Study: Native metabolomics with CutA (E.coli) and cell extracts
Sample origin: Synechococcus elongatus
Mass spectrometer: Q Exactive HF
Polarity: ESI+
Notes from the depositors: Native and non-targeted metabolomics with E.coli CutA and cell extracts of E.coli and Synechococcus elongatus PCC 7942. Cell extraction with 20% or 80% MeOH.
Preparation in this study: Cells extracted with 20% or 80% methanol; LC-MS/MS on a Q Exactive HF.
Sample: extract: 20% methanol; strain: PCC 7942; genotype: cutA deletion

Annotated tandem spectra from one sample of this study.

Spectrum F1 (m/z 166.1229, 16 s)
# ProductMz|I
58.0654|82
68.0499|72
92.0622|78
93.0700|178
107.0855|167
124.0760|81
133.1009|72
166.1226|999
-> The ion is C10H16NO+. Estimated probability 1.00.
Peak assignments: 58.0654: C3H8N+ loss of C7H8O; 68.0499: C4H6N+ loss of C6H10O; 92.0622: C7H8+•; 93.0700: C7H9+ loss of C3H7NO; 107.0855: C8H11+ loss of C2H5NO; 124.0760: C7H10NO+ loss of C3H6; 166.1226: C10H16NO+ (precursor)

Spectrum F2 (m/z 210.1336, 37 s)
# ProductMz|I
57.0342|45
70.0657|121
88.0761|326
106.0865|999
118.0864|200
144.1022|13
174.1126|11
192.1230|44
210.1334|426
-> The ion is C8H20NO5+. Class: Organonitrogen compounds. Estimated probability 1.00.
Peak assignments: 57.0342: C3H5O+ loss of C5H15NO4; 70.0657: C4H8N+ loss of C4H12O5; 88.0761: C4H10NO+ loss of C4H10O4; 106.0865: C4H12NO2+ loss of C4H8O3; 118.0864: C5H12NO2+ loss of C3H8O3; 192.1230: C8H18NO4+ loss of H2O; 210.1334: C8H20NO5+ (precursor)

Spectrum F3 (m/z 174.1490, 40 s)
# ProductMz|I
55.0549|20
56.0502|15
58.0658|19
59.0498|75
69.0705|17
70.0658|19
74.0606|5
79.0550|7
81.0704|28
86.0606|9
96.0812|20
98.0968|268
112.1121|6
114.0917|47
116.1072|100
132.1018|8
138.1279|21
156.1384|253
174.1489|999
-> The ion is C9H20NO2+. Estimated probability 1.00.
Peak assignments: 55.0549: C4H7+ loss of C5H13NO2; 56.0502: C3H6N+ loss of C6H14O2; 58.0658: C3H8N+ loss of C6H12O2; 59.0498: C3H7O+ loss of C6H13NO; 69.0705: C5H9+ loss of C4H11NO2; 70.0658: C4H8N+ loss of C5H12O2; 81.0704: C6H9+ loss of C3H11NO2; 96.0812: C6H10N+ loss of C3H10O2; 98.0968: C6H12N+ loss of C3H8O2; 114.0917: C6H12NO+ loss of C3H8O; 116.1072: C6H14NO+ loss of C3H6O; 138.1279: C9H16N+ loss of 2 H2O; 156.1384: C9H18NO+ loss of H2O; 174.1489: C9H20NO2+ (precursor)

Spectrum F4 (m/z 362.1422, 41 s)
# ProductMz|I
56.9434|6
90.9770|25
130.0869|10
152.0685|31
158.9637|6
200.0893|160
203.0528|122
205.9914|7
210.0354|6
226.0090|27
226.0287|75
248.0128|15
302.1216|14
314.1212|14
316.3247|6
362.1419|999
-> C13H25NNaO9+; most likely C13H25NO9 as [M+Na]+. No structure assigned. Estimated probability 0.94.
Peak assignments: 130.0869: C6H12NO2+; 152.0685: C6H11NNaO2+; 200.0893: C7H15NNaO4+ loss of C6H10O5; 203.0528: C6H12NaO6+ loss of C7H13NO3; 205.9914: C3H5NNaO8+ loss of C10H20O; 302.1216: C11H21NNaO7+ loss of C2H4O2; 314.1212: C12H21NNaO7+ loss of CH4O2; 362.1419: C13H25NNaO9+ (precursor)

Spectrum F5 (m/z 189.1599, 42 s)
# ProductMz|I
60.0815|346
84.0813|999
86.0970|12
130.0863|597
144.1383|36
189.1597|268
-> The ion is C9H21N2O2+. Class: Carboxylic acids and derivatives. Estimated probability 1.00.
Peak assignments: 60.0815: C3H10N+ loss of C6H11NO2; 84.0813: C5H10N+ loss of C4H11NO2; 130.0863: C6H12NO2+ loss of C3H9N; 189.1597: C9H21N2O2+ (precursor)

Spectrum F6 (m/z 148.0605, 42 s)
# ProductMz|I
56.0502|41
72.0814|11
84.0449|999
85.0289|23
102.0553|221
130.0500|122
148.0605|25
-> Neutral formula C5H9NO4 ([M+H]+); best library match glutamic acid, SMILES NC(CCC(=O)O)C(=O)O.
Peak assignments: 56.0502: C3H6N+ loss of C2H4O4; 84.0449: C4H6NO+ loss of CH2O2 + H2O; 85.0289: C4H5O2+ loss of CH5NO2; 102.0553: C4H8NO2+ loss of CH2O2; 130.0500: C5H8NO3+ loss of H2O; 148.0605: C5H10NO4+ (precursor)

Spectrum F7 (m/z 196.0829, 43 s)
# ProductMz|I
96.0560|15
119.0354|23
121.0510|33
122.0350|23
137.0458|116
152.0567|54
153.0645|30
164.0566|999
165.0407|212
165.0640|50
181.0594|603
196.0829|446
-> The ion is C7H10N5O2+. Estimated probability 1.00.
Peak assignments: 137.0458: C5H5N4O+ loss of C2H5NO; 152.0567: C5H6N5O+ loss of C2H4O; 164.0566: C6H6N5O+ loss of CH4O; 165.0407: C6H5N4O2+ loss of CH5N; 181.0594: C6H7N5O2+•; 196.0829: C7H10N5O2+ (precursor)

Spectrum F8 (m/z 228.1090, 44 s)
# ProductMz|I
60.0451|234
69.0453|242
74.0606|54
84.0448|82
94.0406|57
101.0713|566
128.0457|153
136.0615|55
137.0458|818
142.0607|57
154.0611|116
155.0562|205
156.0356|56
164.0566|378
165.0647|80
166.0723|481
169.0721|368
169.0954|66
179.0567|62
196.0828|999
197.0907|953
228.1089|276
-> C8H14N5O3+; most likely C8H13N5O3 as [M+H]+. No structure assigned. Estimated probability 0.98.
Peak assignments: 60.0451: C2H6NO+ loss of C6H8N4O2; 69.0453: C3H5N2+ loss of C5H9N3O3; 74.0606: C3H8NO+ loss of C5H6N4O2; 84.0448: C4H6NO+ loss of C4H8N4O2; 94.0406: C4H4N3+ loss of C4H10N2O3; 101.0713: C4H9N2O+ loss of C4H5N3O2; 128.0457: C4H6N3O2+ loss of C4H8N2O; 136.0615: C5H6N5+ loss of C3H8O3; 137.0458: C5H5N4O+ loss of C3H9NO2; 142.0607: C5H8N3O2+ loss of C3H6N2O; 154.0611: C6H8N3O2+ loss of C2H6N2O; 155.0562: C5H7N4O2+ loss of C3H7NO; 164.0566: C6H6N5O+ loss of C2H8O2; 166.0723: C6H8N5O+ loss of C2H6O2; 169.0721: C6H9N4O2+ loss of C2H5NO; 179.0567: C7H7N4O2+ loss of CH7NO; 196.0828: C7H10N5O2+ loss of CH4O; 197.0907: C7H11N5O2+•; 228.1089: C8H14N5O3+ (precursor)
